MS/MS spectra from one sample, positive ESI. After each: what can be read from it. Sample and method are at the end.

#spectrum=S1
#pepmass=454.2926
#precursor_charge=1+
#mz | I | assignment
313.2739 | 1000 | 
300.2616 | 197 | 
155.0107 | 137 | C3H8O5P+
81.0705 | 125 | C6H9+
95.0861 | 123 | C7H11+
91.0548 | 117 | C7H7+
133.1013 | 105 | 
109.1015 | 104 | C8H13+
282.2797 | 104 | C18H36NO+
145.1014 | 101 | 
93.0703 | 101 | C7H9+
419.2448 | 94 | 
79.0549 | 92 | C6H7+
105.0705 | 84 | C8H9+
87.0445 | 84 | C4H7O2+
131.0860 | 83 | C10H11+
119.0863 | 83 | C9H11+
121.1018 | 78 | 
107.0860 | 75 | C8H11+
143.0859 | 71 | C11H11+
157.1018 | 69 | C12H13+
189.0761 | 68 | 
109.0652 | 67 | C7H9O+
117.0703 | 60 | C9H9+
135.1171 | 58 | C10H15+
83.0861 | 54 | C6H11+
135.0810 | 52 | C9H11O+
98.9847 | 52 | H4O4P+
299.2594 | 52 | C18H35O3+
97.0290 | 51 | C5H5O2+
163.1121 | 51 | C11H15O+
95.0497 | 50 | C6H7O+
85.0653 | 50 | C5H9O+
173.1326 | 49 | C13H17+
171.1171 | 49 | C13H15+
393.2408 | 49 | C19H38O6P+
//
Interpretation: Lipid: LPE 16:0 (C21H44NO7P, [M+H]+). Eluted at 613 s.

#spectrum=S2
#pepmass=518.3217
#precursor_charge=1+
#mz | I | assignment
104.1074 | 1000 | C5H14NO+
459.2483 | 626 | 
146.9818 | 177 | C2H5NaO4P+
518.3205 | 173 | C24H50NNaO7P+ (precursor)
86.0970 | 137 | C5H12N+
313.2736 | 107 | 
//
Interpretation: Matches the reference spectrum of LPC 16:0: C24H50NO7P, ion [M+Na]+. Eluted at 614 s.

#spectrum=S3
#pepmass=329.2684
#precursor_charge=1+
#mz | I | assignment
81.0706 | 1000 | C6H9+
121.1014 | 906 | 
93.0704 | 745 | C7H9+
135.1168 | 722 | C10H15+
107.0859 | 715 | C8H11+
95.0861 | 713 | C7H11+
311.1643 | 680 | 
268.2632 | 670 | 
109.1016 | 581 | C8H13+
119.0858 | 555 | C9H11+
311.2008 | 545 | 
133.1014 | 485 | 
219.2111 | 485 | C16H27+
105.0703 | 478 | C8H9+
237.2211 | 431 | 
145.1016 | 426 | 
83.0859 | 413 | C6H11+
79.0549 | 411 | C6H7+
131.0856 | 400 | C10H11+
157.1012 | 395 | C12H13+
171.1166 | 392 | C13H15+
123.1174 | 374 | C9H15+
199.1116 | 363 | 
159.1169 | 350 | C12H15+
149.0966 | 343 | C10H13O+
311.2590 | 331 | C19H35O3+
97.0652 | 325 | C6H9O+
283.1693 | 325 | 
297.1853 | 322 | 
173.0965 | 318 | 
95.0496 | 318 | C6H7O+
269.1539 | 315 | 
215.1070 | 312 | 
161.0961 | 312 | C11H13O+
149.1327 | 312 | C11H17+
91.0549 | 308 | C7H7+
//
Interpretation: The ion is C19H37O4+. Eluted at 614 s.

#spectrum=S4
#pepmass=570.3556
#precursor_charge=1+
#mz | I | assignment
184.0735 | 1000 | C5H15NO4P+
104.1075 | 775 | C5H14NO+
86.0970 | 211 | C5H12N+
570.3560 | 188 | C30H53NO7P+ (precursor)
125.0001 | 84 | C2H6O4P+
552.3452 | 71 | 
//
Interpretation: Level 3: LPC 22:5 | C30H52NO7P | [M+H]+. Double-bond position and branching are not determined. Eluted at 615 s.

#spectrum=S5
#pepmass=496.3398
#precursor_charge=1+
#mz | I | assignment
184.0734 | 1000 | C5H15NO4P+
104.1074 | 858 | C5H14NO+
86.0970 | 198 | C5H12N+
496.3398 | 183 | C24H51NO7P+ (precursor)
478.3294 | 90 | 
125.0001 | 82 | C2H6O4P+
//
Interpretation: Level 3: LPC 16:0 | C24H50NO7P | [M+H]+. Eluted at 617 s.

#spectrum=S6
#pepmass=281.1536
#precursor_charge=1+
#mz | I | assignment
175.0755 | 1000 | C11H11O2+
263.1432 | 854 | C19H19O+
281.1537 | 520 | C19H21O2+ (precursor)
105.0340 | 80 | C7H5O+
235.1488 | 80 | C18H19+
119.0859 | 69 | C9H11+
95.0861 | 67 | C7H11+
221.1328 | 60 | C17H17+
235.1128 | 56 | C17H15O+
249.1490 | 51 | 
81.0705 | 49 | C6H9+
109.1017 | 47 | C8H13+
107.0860 | 41 | C8H11+
//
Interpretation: Likely formula C19H20O2 ([M+H]+, ion C19H21O2+). Eluted at 618 s.

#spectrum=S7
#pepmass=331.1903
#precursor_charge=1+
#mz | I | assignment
331.1899 | 1000 | C20H27O4+ (precursor)
187.1482 | 821 | C14H19+
145.1013 | 696 | 
81.0705 | 630 | C6H9+
131.0857 | 623 | C10H11+
93.0705 | 582 | C7H9+
95.0860 | 577 | C7H11+
271.1692 | 566 | 
105.0704 | 554 | C8H9+
119.0858 | 547 | C9H11+
101.0602 | 534 | C5H9O2+
121.1014 | 515 | 
91.0549 | 512 | C7H7+
133.1013 | 484 | 
107.0859 | 434 | C8H11+
191.1072 | 419 | C12H15O2+
117.0703 | 398 | C9H9+
313.1798 | 397 | 
171.1167 | 383 | C13H15+
129.0699 | 367 | C10H9+
157.1013 | 363 | C12H13+
109.0652 | 352 | C7H9O+
313.2168 | 348 | 
129.0551 | 344 | C6H9O3+
299.2007 | 343 | 
109.1016 | 332 | C8H13+
159.1169 | 328 | C12H15+
183.1174 | 318 | C14H15+
169.1011 | 316 | C13H13+
187.1122 | 315 | C13H15O+
79.0549 | 314 | C6H7+
143.0856 | 300 | C11H11+
147.1168 | 300 | C11H15+
161.0961 | 293 | C11H13O+
97.0654 | 293 | C6H9O+
197.1323 | 288 | C15H17+
//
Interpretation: The ion is C20H27O4+. Eluted at 618 s.

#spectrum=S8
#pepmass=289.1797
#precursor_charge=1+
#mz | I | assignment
289.1801 | 1000 | C18H25O3+ (precursor)
271.1697 | 359 | C18H23O2+
271.2057 | 220 | 
229.1590 | 218 | C16H21O+
109.0652 | 206 | C7H9O+
95.0861 | 182 | C7H11+
107.0858 | 181 | C8H11+
173.1325 | 177 | C13H17+
145.1012 | 171 | 
159.1171 | 166 | C12H15+
133.1013 | 154 | 
119.0856 | 152 | C9H11+
135.0806 | 152 | C9H11O+
213.1271 | 148 | 
215.1433 | 144 | C15H19O+
109.1017 | 140 | C8H13+
147.1165 | 140 | C11H15+
173.0965 | 136 | C12H13O+
211.1481 | 135 | C16H19+
171.1169 | 133 | C13H15+
105.0703 | 129 | C8H9+
157.1015 | 121 | C12H13+
187.1118 | 119 | C13H15O+
81.0705 | 118 | C6H9+
161.0965 | 115 | C11H13O+
121.1013 | 114 | 
149.0962 | 112 | C10H13O+
243.1749 | 110 | C17H23O+
143.0858 | 106 | C11H11+
185.1331 | 103 | C14H17+
261.1864 | 102 | C17H25O2+
91.0548 | 99 | C7H7+
85.0655 | 98 | C5H9O+
201.1281 | 97 | C14H17O+
131.0860 | 96 | C10H11+
177.0916 | 93 | C11H13O2+
//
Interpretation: The ion is C18H25O3+. May be an in-source fragment. Eluted at 619 s.

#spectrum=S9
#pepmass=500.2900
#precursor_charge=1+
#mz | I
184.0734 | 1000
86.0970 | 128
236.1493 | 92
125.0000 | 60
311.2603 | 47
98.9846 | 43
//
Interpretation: Unassigned. Eluted at 620 s.

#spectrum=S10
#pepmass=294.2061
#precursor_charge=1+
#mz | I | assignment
221.1171 | 1000 | C13H17O3+
203.1066 | 434 | 
161.0960 | 420 | C11H13O+
165.0546 | 219 | C9H9O3+
179.1065 | 111 | C11H15O2+
175.1117 | 109 | C12H15O+
//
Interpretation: The ion is C17H28NO3+. Likely class: Benzene and substituted derivatives. Eluted at 620 s.

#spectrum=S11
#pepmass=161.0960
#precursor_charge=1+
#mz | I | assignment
161.0961 | 1000 | C11H13O+ (precursor)
105.0703 | 252 | C8H9+
133.1013 | 242 | 
146.0727 | 87 | C10H10O+•
91.0548 | 53 | C7H7+
131.0857 | 39 | C10H11+
121.0651 | 35 | C8H9O+
133.0650 | 34 | 
93.0705 | 22 | C7H9+
128.0623 | 19 | 
117.0702 | 12 | C9H9+
118.0779 | 12 | 
115.0544 | 11 | C9H7+
143.0857 | 11 | C11H11+
79.0549 | 10 | C6H7+
145.0646 | 10 | C10H9O+
//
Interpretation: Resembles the [M+H]+ spectrum of 4-Phenyl-3-buten-2-one (CC(=O)C=Cc1ccccc1, m/z 147.0804); the precursor differs by +CH2. Ion C11H13O+, neutral C11H12O. Most simply one more CH2 (methylated form or homolog), position undetermined. Treat the relationship as a lead only. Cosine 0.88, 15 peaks. May be an in-source fragment of S7. Eluted at 621 s.

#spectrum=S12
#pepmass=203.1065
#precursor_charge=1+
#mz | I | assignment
161.0961 | 1000 | C11H13O+
203.1068 | 447 | C13H15O2+ (precursor)
175.1118 | 179 | C12H15O+
105.0703 | 45 | C8H9+
133.1013 | 43 | 
//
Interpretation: The ion is C13H15O2+. Eluted at 621 s.

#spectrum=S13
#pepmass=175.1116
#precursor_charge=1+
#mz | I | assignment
175.1118 | 1000 | C12H15O+ (precursor)
160.0884 | 168 | C11H12O+•
147.0806 | 114 | C10H11O+
119.0858 | 99 | C9H11+
105.0703 | 88 | C8H9+
142.0778 | 73 | C11H10+•
121.0650 | 71 | C8H9O+
147.1169 | 65 | C11H15+
157.1014 | 63 | C12H13+
133.0649 | 54 | C9H9O+
133.1014 | 46 | 
146.0728 | 41 | C10H10O+•
145.0648 | 33 | C10H9O+
91.0549 | 28 | C7H7+
129.0702 | 21 | C10H9+
141.0699 | 19 | C11H9+
135.0807 | 17 | C9H11O+
151.9373 | 16 | 
115.0544 | 12 | C9H7+
131.0858 | 10 | C10H11+
173.0963 | 10 | 
117.0695 | 8 | C9H9+
107.0857 | 8 | C8H11+
93.0703 | 8 | C7H9+
128.0625 | 7 | 
//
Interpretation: The ion is C12H15O+. Co-elutes with S12, which gives this ion as a fragment: possibly formed in the source. Eluted at 621 s.

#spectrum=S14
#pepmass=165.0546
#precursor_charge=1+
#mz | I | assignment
165.0547 | 1000 | C9H9O3+ (precursor)
95.0497 | 435 | C6H7O+
123.0443 | 199 | C7H7O2+
109.0652 | 134 | C7H9O+
137.0596 | 132 | C8H9O2+
148.0874 | 120 | 
147.1169 | 104 | 
83.0609 | 83 | 
107.0860 | 75 | 
119.0859 | 70 | 
107.0609 | 65 | 
91.0549 | 62 | C7H7+
124.0872 | 59 | 
105.0703 | 57 | 
95.0860 | 50 | 
81.0704 | 46 | C6H9+
123.0805 | 46 | 
121.1015 | 42 | 
109.1015 | 41 | 
147.0439 | 37 | C9H7O2+
147.0807 | 36 | 
93.0703 | 33 | C7H9+
119.0496 | 33 | C8H7O+
137.0965 | 32 | 
79.0546 | 21 | C6H7+
123.1168 | 19 | 
//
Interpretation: The ion is C9H9O3+. Eluted at 622 s.

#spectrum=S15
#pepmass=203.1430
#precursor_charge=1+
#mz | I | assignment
203.1432 | 1000 | C14H19O+ (precursor)
161.0962 | 828 | C11H13O+
185.1326 | 304 | C14H17+
175.1119 | 161 | C12H15O+
170.1091 | 128 | C13H14+•
157.1013 | 85 | C12H13+
119.0858 | 79 | C9H11+
133.1013 | 75 | 
105.0703 | 68 | C8H9+
//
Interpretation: The ion is C14H19O+. Eluted at 623 s.

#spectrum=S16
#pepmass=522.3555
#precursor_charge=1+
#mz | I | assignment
184.0735 | 1000 | C5H15NO4P+
104.1074 | 782 | C5H14NO+
86.0970 | 198 | C5H12N+
522.3560 | 170 | C26H53NO7P+ (precursor)
125.0001 | 83 | C2H6O4P+
504.3450 | 82 | 
//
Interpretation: Level 3: LPC 18:1 | C26H52NO7P | [M+H]+. Eluted at 623 s.

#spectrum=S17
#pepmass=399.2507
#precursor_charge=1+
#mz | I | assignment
199.0731 | 1000 | C6H16O5P+
299.1617 | 375 | 
101.0965 | 250 | C6H13O+ (*CCOCCCC)
83.0862 | 242 | C6H11+
98.9847 | 180 | H4O4P+
143.0105 | 167 | C2H8O5P+
399.2542 | 72 | C18H40O7P+ (precursor)
125.0002 | 64 | C2H6O4P+
//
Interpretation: [M+H]+ of C18H39O7P: Tri(butoxyethyl)phosphate, CCCCOCCOP(=O)(OCCOCCCC)OCCOCCCC. Eluted at 625 s.
Chance of each structure for C18H39O7P [M+H]+: 0.90 Tri(butoxyethyl)phosphate, CCCCOCCOP(=O)(OCCOCCCC)OCCOCCCC | 0.10 other

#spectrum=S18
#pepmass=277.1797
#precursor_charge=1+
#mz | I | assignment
235.1693 | 1000 | C15H23O2+
277.1799 | 836 | C17H25O3+ (precursor)
179.1067 | 131 | C11H15O2+
161.0961 | 100 | C11H13O+
221.1172 | 69 | C13H17O3+
203.1067 | 64 | C13H15O2+
//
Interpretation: The ion is C17H25O3+. Eluted at 626 s.
Chance of each structure for C17H24O3 [M+H]+: 0.24 CC(=O)OC=C1C=C(C(C)(C)C)C(=O)C(C(C)(C)C)=C1 | 0.03 (3,6-ditert-butyl-2-formylphenyl) acetate, CC(=O)Oc1c(C(C)(C)C)ccc(C(C)(C)C)c1C=O | 0.73 other

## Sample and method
Source given for the study: environmental samples
Acquired on: Q Exactive
Study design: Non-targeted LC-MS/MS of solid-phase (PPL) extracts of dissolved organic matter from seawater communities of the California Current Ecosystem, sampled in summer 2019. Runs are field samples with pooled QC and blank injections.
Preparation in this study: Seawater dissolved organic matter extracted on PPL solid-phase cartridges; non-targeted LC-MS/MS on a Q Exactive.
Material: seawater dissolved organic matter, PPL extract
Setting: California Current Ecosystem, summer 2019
Extract: PPL solid-phase extraction
Title: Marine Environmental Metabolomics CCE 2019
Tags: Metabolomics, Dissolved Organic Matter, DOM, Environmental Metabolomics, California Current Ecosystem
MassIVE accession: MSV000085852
